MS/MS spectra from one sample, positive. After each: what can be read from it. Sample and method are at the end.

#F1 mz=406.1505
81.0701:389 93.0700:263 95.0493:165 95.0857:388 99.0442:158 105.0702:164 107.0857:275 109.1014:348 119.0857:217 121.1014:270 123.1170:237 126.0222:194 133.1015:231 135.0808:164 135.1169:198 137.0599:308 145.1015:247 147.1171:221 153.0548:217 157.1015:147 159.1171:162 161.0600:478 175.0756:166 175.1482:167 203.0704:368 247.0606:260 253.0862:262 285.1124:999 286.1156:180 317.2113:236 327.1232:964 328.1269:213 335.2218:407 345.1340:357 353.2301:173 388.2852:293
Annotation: Likely formula C20H20O8 ([M+NH4]+, ion C20H24NO8+). Estimated probability 0.99. It comes off at 3.2 min.
Structure candidates for C20H20O8 [M+NH4]+, most likely first: COc1cc(C2OC(O)C3C(c4ccc(O)c(OC)c4)OC(=O)C23)ccc1O 26%; other 74%
Assigned peaks: 81.0701: C6H9+; 93.0700: C7H9+; 95.0493: C6H7O+; 95.0857: C7H11+; 99.0442: C5H7O2+; 105.0702: C8H9+; 107.0857: C8H11+; 109.1014: C8H13+; 119.0857: C9H11+; 123.1170: C9H15+; 133.1015: C10H13+; 135.0808: C9H11O+; 135.1169: C10H15+; 137.0599: C8H9O2+; 145.1015: C11H13+; 147.1171: C11H15+; 153.0548: C8H9O3+; 157.1015: C12H13+; 159.1171: C12H15+; 161.0600: C10H9O2+; 175.0756: C11H11O2+; 175.1482: C13H19+; 203.0704: C12H11O3+; 247.0606: C13H11O5+; 253.0862: C16H13O3+; 285.1124: C17H17O4+; 327.1232: C19H19O5+ (loss of CH5NO3); 345.1340: C19H21O6+ (loss of CH3NO2)

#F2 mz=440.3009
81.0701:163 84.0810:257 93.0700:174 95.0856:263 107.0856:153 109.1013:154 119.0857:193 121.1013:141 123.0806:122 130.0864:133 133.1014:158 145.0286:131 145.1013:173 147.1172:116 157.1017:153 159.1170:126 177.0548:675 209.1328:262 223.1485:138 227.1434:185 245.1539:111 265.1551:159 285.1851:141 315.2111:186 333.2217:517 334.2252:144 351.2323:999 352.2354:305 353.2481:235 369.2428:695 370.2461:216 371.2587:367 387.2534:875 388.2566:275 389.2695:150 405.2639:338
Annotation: Composition C24H42NO6+; not identified further. Estimated probability 0.92. It comes off at 3.4 min.
Assigned peaks: 81.0701: C6H9+; 93.0700: C7H9+; 95.0856: C7H11+; 107.0856: C8H11+; 109.1013: C8H13+; 119.0857: C9H11+; 123.0806: C8H11O+; 133.1014: C10H13+; 145.0286: C9H5O2+; 145.1013: C11H13+; 147.1172: C11H15+; 157.1017: C12H13+; 159.1170: C12H15+; 177.0548: C10H9O3+; 209.1328: C16H17+; 223.1485: C17H19+; 227.1434: C16H19O+; 351.2323: C24H31O2+ (loss of H11NO4); 369.2428: C24H33O3+ (loss of H9NO3); 387.2534: C24H35O4+ (loss of 2 H2O + NH3); 405.2639: C24H37O5+ (loss of H2O + NH3)

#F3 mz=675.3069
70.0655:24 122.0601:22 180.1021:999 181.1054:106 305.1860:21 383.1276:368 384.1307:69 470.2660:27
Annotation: No confident match or formula. It comes off at 3.4 min.

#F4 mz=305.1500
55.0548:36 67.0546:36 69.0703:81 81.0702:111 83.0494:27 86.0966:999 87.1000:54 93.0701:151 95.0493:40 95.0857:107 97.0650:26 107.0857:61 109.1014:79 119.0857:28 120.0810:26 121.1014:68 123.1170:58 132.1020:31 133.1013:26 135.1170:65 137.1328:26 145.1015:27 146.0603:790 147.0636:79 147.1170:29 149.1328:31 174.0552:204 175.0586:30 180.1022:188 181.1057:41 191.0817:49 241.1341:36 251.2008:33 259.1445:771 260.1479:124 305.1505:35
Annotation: Likely formula C16H20N2O4 ([M+H]+, ion C16H21N2O4+). Likely class: Carboxylic acids and derivatives. Estimated probability 0.97. It comes off at 3.2 min.
Structure candidates for C16H20N2O4 [M+H]+, most likely first: CCC(C)C(NC(=O)CC1C(=O)Nc2ccccc21)C(=O)O (in silico) 12%; other 88%
Assigned peaks: 69.0703: C5H9+; 81.0702: C6H9+; 86.0966: C5H12N+; 93.0701: C7H9+; 95.0493: C6H7O+; 95.0857: C7H11+; 107.0857: C8H11+; 109.1014: C8H13+; 123.1170: C9H15+; 135.1170: C10H15+; 146.0603: C9H8NO+; 174.0552: C10H8NO2+; 180.1022: C10H14NO2+; 191.0817: C10H11N2O2+; 259.1445: C15H19N2O2+ (loss of CH2O2); 305.1505: C16H21N2O4+ precursor

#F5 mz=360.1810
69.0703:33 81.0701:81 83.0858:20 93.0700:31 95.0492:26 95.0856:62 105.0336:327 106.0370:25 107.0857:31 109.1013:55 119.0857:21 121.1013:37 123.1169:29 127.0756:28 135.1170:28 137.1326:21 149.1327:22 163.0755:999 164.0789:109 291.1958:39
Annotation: Likely formula C20H22O5 ([M+NH4]+, ion C20H26NO5+). Likely class: Benzene and substituted derivatives. Estimated probability 0.96. It comes off at 3.3 min.
Structure candidates for C20H22O5 [M+NH4]+, most likely first: Di(propylene glycol) dibenzoate, CC(COCC(C)OC(=O)c1ccccc1)OC(=O)c1ccccc1 30%; 2-(2-benzoyloxypropoxy)propyl benzoate, CC(COC(=O)c1ccccc1)OCC(C)OC(=O)c1ccccc1 15%; 2-(1-benzoyloxypropan-2-yloxy)propyl benzoate, CC(COC(=O)c1ccccc1)OC(C)COC(=O)c1ccccc1 6%; 3-(3-benzoyloxypropoxy)propyl benzoate, O=C(OCCCOCCCOC(=O)c1ccccc1)c1ccccc1 5%; other 44%
Assigned peaks: 81.0701: C6H9+; 95.0856: C7H11+; 105.0336: C7H5O+; 109.1013: C8H13+; 163.0755: C10H11O2+

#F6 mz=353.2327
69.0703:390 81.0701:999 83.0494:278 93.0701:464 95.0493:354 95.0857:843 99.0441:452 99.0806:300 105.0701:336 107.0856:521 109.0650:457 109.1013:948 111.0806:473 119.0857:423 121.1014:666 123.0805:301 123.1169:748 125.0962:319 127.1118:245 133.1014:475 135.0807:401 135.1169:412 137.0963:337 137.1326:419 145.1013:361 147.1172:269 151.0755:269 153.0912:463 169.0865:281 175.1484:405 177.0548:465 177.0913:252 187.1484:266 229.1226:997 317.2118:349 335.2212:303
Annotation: Precursor ion composition C20H33O5+; no structure assigned. It comes off at 3.2 min.
Assigned peaks: 69.0703: C5H9+; 81.0701: C6H9+; 83.0494: C5H7O+; 93.0701: C7H9+; 95.0493: C6H7O+; 95.0857: C7H11+; 99.0441: C5H7O2+; 99.0806: C6H11O+; 105.0701: C8H9+; 107.0856: C8H11+; 109.0650: C7H9O+; 109.1013: C8H13+; 111.0806: C7H11O+; 119.0857: C9H11+; 123.0805: C8H11O+; 123.1169: C9H15+; 125.0962: C8H13O+; 127.1118: C8H15O+; 133.1014: C10H13+; 135.0807: C9H11O+; 135.1169: C10H15+; 137.0963: C9H13O+; 137.1326: C10H17+; 145.1013: C11H13+; 147.1172: C11H15+; 151.0755: C9H11O2+; 153.0912: C9H13O2+; 169.0865: C9H13O3+; 175.1484: C13H19+; 177.0548: C10H9O3+; 177.0913: C11H13O2+; 187.1484: C14H19+; 317.2118: C20H29O3+ (loss of 2 H2O); 335.2212: C20H31O4+ (loss of H2O)

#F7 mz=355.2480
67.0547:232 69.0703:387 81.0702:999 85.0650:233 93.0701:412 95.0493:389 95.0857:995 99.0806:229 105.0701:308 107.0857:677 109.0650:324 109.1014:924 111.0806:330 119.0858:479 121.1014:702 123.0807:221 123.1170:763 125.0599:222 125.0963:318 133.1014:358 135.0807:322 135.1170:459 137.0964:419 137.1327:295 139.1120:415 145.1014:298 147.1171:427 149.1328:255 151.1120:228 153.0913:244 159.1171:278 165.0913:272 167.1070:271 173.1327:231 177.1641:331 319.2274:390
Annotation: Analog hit: FA 18:2;O3 | [M+H-H2O]+ | delta +44.0262 | +C2H4O. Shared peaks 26, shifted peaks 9. Ion formula C20H35O5+. Treat the relationship as a lead only. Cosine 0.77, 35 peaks. It comes off at 3.2 min.
Assigned peaks: 67.0547: C5H7+; 69.0703: C5H9+; 81.0702: C6H9+; 93.0701: C7H9+; 95.0493: C6H7O+; 95.0857: C7H11+; 99.0806: C6H11O+; 105.0701: C8H9+; 107.0857: C8H11+; 109.0650: C7H9O+; 109.1014: C8H13+; 111.0806: C7H11O+; 119.0858: C9H11+; 123.0807: C8H11O+; 123.1170: C9H15+; 125.0963: C8H13O+; 133.1014: C10H13+; 135.0807: C9H11O+; 135.1170: C10H15+; 137.0964: C9H13O+; 139.1120: C9H15O+; 145.1014: C11H13+; 147.1171: C11H15+; 149.1328: C11H17+; 151.1120: C10H15O+; 153.0913: C9H13O2+; 159.1171: C12H15+; 167.1070: C10H15O2+; 173.1327: C13H17+; 319.2274: C20H31O3+ (loss of 2 H2O)

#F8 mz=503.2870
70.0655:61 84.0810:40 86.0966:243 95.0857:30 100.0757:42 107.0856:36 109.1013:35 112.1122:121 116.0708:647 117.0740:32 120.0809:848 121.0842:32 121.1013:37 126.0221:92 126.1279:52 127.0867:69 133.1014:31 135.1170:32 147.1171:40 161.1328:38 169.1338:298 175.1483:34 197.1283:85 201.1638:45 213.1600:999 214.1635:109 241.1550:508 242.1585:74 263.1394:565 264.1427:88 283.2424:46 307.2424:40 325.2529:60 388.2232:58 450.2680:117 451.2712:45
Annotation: Composition C26H39N4O6+; not identified further. Estimated probability 0.96. It comes off at 3.1 min.
Assigned peaks: 70.0655: C4H8N+; 84.0810: C5H10N+; 86.0966: C5H12N+; 100.0757: C5H10NO+; 112.1122: C7H14N+; 116.0708: C5H10NO2+; 120.0809: C8H10N+; 126.1279: C8H16N+; 127.0867: C6H11N2O+; 147.1171: C11H15+; 169.1338: C9H17N2O+; 197.1283: C10H17N2O2+; 201.1638: C15H21+; 213.1600: C11H21N2O2+; 241.1550: C12H21N2O3+; 263.1394: C14H19N2O3+; 283.2424: C21H31+; 325.2529: C23H33O+; 388.2232: C21H30N3O4+

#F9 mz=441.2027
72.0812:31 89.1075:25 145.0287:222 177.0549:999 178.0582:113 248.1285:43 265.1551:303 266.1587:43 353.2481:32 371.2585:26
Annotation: [M+H]+, C24H28N2O6, c1cc(C=CC(=O)NCCCCNC(=O)C=Cc2ccc(O)c(OC)c2)cc(OC)c1O, Diferuloyl putrescine [level 2]. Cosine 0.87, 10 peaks. It comes off at 3.2 min.
Assigned peaks: 145.0287: C9H5O2+; 177.0549: C10H9O3+ feruloyl acylium; 248.1285: C14H18NO3+; 265.1551: C14H21N2O3+

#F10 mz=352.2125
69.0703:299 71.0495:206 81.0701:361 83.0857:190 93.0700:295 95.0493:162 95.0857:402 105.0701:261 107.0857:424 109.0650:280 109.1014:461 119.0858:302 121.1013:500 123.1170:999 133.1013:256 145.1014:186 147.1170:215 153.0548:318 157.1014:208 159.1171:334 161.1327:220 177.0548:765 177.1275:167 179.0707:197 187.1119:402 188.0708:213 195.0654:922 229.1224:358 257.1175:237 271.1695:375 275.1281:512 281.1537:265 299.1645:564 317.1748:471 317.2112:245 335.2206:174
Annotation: Composition C19H30NO5+; not identified further. Estimated probability 1.00. It comes off at 3.3 min.
Assigned peaks: 69.0703: C5H9+; 71.0495: C4H7O+; 81.0701: C6H9+; 83.0857: C6H11+; 93.0700: C7H9+; 95.0493: C6H7O+; 95.0857: C7H11+; 105.0701: C8H9+; 107.0857: C8H11+; 109.0650: C7H9O+; 109.1014: C8H13+; 119.0858: C9H11+; 123.1170: C9H15+; 133.1013: C10H13+; 145.1014: C11H13+; 147.1170: C11H15+; 153.0548: C8H9O3+; 157.1014: C12H13+; 159.1171: C12H15+; 161.1327: C12H17+; 177.0548: C10H9O3+; 177.1275: C12H17O+; 179.0707: C10H11O3+; 187.1119: C13H15O+; 188.0708: C11H10NO2+; 195.0654: C10H11O4+; 257.1175: C16H17O3+ (loss of C3H13NO2); 271.1695: C18H23O2+ (loss of CH7NO3); 275.1281: C16H19O4+ (loss of C3H11NO); 281.1537: C19H21O2+ (loss of H9NO3); 299.1645: C19H23O3+ (loss of 2 H2O + NH3); 317.1748: C19H25O4+ (loss of H2O + NH3)

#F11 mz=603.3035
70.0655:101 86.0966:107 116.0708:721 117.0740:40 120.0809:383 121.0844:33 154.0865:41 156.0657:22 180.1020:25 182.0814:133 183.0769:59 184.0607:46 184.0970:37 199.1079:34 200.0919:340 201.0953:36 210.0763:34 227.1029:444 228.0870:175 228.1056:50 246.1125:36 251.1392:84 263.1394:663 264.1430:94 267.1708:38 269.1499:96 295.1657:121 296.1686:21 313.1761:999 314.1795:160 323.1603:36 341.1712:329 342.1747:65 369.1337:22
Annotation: Likely formula C30H42N4O9 ([M+H]+, ion C30H43N4O9+). Estimated probability 0.94. It comes off at 3.4 min.
Assigned peaks: 70.0655: C4H8N+; 86.0966: C5H12N+; 116.0708: C5H10NO2+; 120.0809: C8H10N+; 154.0865: C8H12NO2+; 182.0814: C9H12NO3+; 183.0769: C8H11N2O3+; 184.0607: C8H10NO4+; 200.0919: C9H14NO4+; 227.1029: C10H15N2O4+; 228.0870: C10H14NO5+; 251.1392: C13H19N2O3+; 263.1394: C14H19N2O3+; 269.1499: C13H21N2O4+; 295.1657: C15H23N2O4+; 313.1761: C15H25N2O5+; 341.1712: C16H25N2O6+

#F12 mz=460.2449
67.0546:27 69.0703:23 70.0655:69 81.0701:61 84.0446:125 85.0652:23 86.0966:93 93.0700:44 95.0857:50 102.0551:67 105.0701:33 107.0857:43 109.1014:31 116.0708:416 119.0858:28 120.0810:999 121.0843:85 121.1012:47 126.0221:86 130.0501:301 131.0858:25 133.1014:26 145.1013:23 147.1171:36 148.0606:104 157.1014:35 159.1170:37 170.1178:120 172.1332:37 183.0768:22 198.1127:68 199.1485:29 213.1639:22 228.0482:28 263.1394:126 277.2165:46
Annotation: Likely formula C24H33N3O6 ([M+H]+, ion C24H34N3O6+). Estimated probability 0.94. It comes off at 3.4 min.
Assigned peaks: 70.0655: C4H8N+; 81.0701: C6H9+; 84.0446: C4H6NO+; 86.0966: C5H12N+; 93.0700: C7H9+; 95.0857: C7H11+; 102.0551: C4H8NO2+; 107.0857: C8H11+; 116.0708: C5H10NO2+; 120.0810: C8H10N+; 130.0501: C5H8NO3+; 148.0606: C5H10NO4+; 170.1178: C9H16NO2+; 198.1127: C10H16NO3+; 263.1394: C14H19N2O3+; 277.2165: C18H29O2+

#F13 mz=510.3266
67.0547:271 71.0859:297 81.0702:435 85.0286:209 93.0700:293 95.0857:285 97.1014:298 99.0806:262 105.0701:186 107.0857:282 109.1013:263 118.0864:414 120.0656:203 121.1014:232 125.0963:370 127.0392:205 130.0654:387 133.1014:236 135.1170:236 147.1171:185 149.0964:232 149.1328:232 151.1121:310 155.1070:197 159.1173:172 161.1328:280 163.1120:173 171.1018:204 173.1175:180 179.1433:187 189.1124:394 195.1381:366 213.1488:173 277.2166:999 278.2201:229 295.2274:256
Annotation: Composition C24H48NO10+; not identified further. Estimated probability 0.90. It comes off at 3.4 min.
Assigned peaks: 67.0547: C5H7+; 71.0859: C5H11+; 81.0702: C6H9+; 85.0286: C4H5O2+; 93.0700: C7H9+; 95.0857: C7H11+; 97.1014: C7H13+; 99.0806: C6H11O+; 105.0701: C8H9+; 107.0857: C8H11+; 109.1013: C8H13+; 125.0963: C8H13O+; 127.0392: C6H7O3+; 133.1014: C10H13+; 135.1170: C10H15+; 147.1171: C11H15+; 149.0964: C10H13O+; 149.1328: C11H17+; 151.1121: C10H15O+; 155.1070: C9H15O2+; 159.1173: C12H15+; 161.1328: C12H17+; 163.1120: C11H15O+; 171.1018: C9H15O3+; 173.1175: C9H17O3+; 179.1433: C12H19O+; 189.1124: C9H17O4+; 195.1381: C12H19O2+; 213.1488: C12H21O3+; 277.2166: C18H29O2+

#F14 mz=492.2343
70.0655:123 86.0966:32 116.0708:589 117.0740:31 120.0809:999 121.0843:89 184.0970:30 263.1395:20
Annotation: Composition C24H34N3O8+; not identified further. Estimated probability 0.99. It comes off at 3.3 min.
Assigned peaks: 70.0655: C4H8N+; 116.0708: C5H10NO2+; 120.0809: C8H10N+

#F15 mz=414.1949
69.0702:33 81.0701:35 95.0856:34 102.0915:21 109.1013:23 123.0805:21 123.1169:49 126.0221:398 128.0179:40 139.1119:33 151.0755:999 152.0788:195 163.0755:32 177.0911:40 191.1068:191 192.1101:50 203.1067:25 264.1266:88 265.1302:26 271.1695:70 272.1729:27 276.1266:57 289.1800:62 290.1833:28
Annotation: Likely formula C20H31NO6S ([M+H]+, ion C20H32NO6S+). Likely class: Benzopyrans. Estimated probability 0.93. It comes off at 3.4 min.
Structure candidates for C20H31NO6S [M+H]+, most likely first: Cc1c(O)cc2c(c1C)OC(C)(CCCC(C)C(=O)NCCS(=O)(=O)O)CC2 (in silico) 23%; other 77%
Assigned peaks: 123.1169: C9H15+; 126.0221: C2H8NO3S+; 151.0755: C9H11O2+; 177.0911: C11H13O2+; 191.1068: C12H15O2+; 264.1266: C11H22NO4S+; 271.1695: C18H23O2+; 276.1266: C12H22NO4S+; 289.1800: C18H25O3+

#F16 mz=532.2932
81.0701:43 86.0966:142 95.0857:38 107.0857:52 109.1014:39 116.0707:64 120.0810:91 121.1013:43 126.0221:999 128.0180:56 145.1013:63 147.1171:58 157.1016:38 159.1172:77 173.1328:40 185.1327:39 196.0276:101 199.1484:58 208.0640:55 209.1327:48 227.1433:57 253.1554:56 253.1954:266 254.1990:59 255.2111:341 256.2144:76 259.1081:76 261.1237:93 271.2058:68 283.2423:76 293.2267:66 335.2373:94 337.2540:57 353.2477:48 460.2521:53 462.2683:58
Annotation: Likely formula C26H45NO8S ([M+H]+, ion C26H46NO8S+). Likely class: Steroids and steroid derivatives. Estimated probability 0.90. It comes off at 3.3 min.
Assigned peaks: 81.0701: C6H9+; 86.0966: C5H12N+; 107.0857: C8H11+; 116.0707: C5H10NO2+; 120.0810: C8H10N+; 126.0221: C2H8NO3S+; 145.1013: C11H13+; 147.1171: C11H15+; 159.1172: C12H15+; 196.0276: C5H10NO5S+; 199.1484: C15H19+; 208.0640: C7H14NO4S+; 209.1327: C16H17+; 227.1433: C16H19O+; 253.1954: C19H25+; 255.2111: C19H27+; 271.2058: C19H27O+; 283.2423: C21H31+; 335.2373: C24H31O+; 337.2540: C24H33O+; 353.2477: C24H33O2+; 460.2521: C26H38NO4S+ (loss of H8O4)

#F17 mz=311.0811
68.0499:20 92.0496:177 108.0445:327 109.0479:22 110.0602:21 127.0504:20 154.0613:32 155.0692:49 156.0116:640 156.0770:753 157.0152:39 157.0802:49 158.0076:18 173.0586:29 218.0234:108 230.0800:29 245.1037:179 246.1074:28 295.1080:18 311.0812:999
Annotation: Putatively Sulfadimethoxine (C12H14N4O4S, [M+H]+): COc1cc(NS(=O)(=O)c2ccc(N)cc2)nc(OC)n1 The spectrum does not separate it from Sulfadoxine (COc1ncnc(NS(=O)(=O)c2ccc(N)cc2)c1OC). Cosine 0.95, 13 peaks. It comes off at 3.3 min.
Assigned peaks: 92.0496: C6H6N+; 108.0445: C6H6NO+; 110.0602: C6H8NO+; 127.0504: C5H7N2O2+; 154.0613: C6H8N3O2+; 156.0116: C6H6NO2S+; 156.0770: C6H10N3O2+; 218.0234: C6H8N3O4S+ (loss of C6H7N); 245.1037: C12H13N4O2+ (loss of H2O2S); 311.0812: C12H15N4O4S+ precursor

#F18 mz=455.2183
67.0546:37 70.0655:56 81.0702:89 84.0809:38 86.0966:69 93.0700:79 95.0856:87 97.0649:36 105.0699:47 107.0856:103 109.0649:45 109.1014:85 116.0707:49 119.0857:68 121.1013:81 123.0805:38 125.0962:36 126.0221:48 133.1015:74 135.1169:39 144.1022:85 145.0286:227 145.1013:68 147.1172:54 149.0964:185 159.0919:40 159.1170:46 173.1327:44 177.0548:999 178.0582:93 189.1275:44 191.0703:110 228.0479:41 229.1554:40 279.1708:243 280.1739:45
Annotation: Likely formula C25H30N2O6 ([M+H]+, ion C25H31N2O6+). Estimated probability 0.97. It comes off at 3.4 min.
Assigned peaks: 70.0655: C4H8N+; 81.0702: C6H9+; 86.0966: C5H12N+; 93.0700: C7H9+; 95.0856: C7H11+; 105.0699: C8H9+; 107.0856: C8H11+; 109.0649: C7H9O+; 109.1014: C8H13+; 116.0707: C5H10NO2+; 119.0857: C9H11+; 133.1015: C10H13+; 144.1022: C7H14NO2+; 145.0286: C9H5O2+; 145.1013: C11H13+; 147.1172: C11H15+; 149.0964: C10H13O+; 159.0919: C10H11N2+; 159.1170: C12H15+; 173.1327: C13H17+; 177.0548: C10H9O3+; 189.1275: C13H17O+; 191.0703: C11H11O3+; 229.1554: C11H21N2O3+; 279.1708: C15H23N2O3+

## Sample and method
Sample origin: Mus musculus
Acquired on: Q Exactive
This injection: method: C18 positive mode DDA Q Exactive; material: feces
Title: Maternal Infant Mouse Antibiotics
Tags: antibiotics, milk
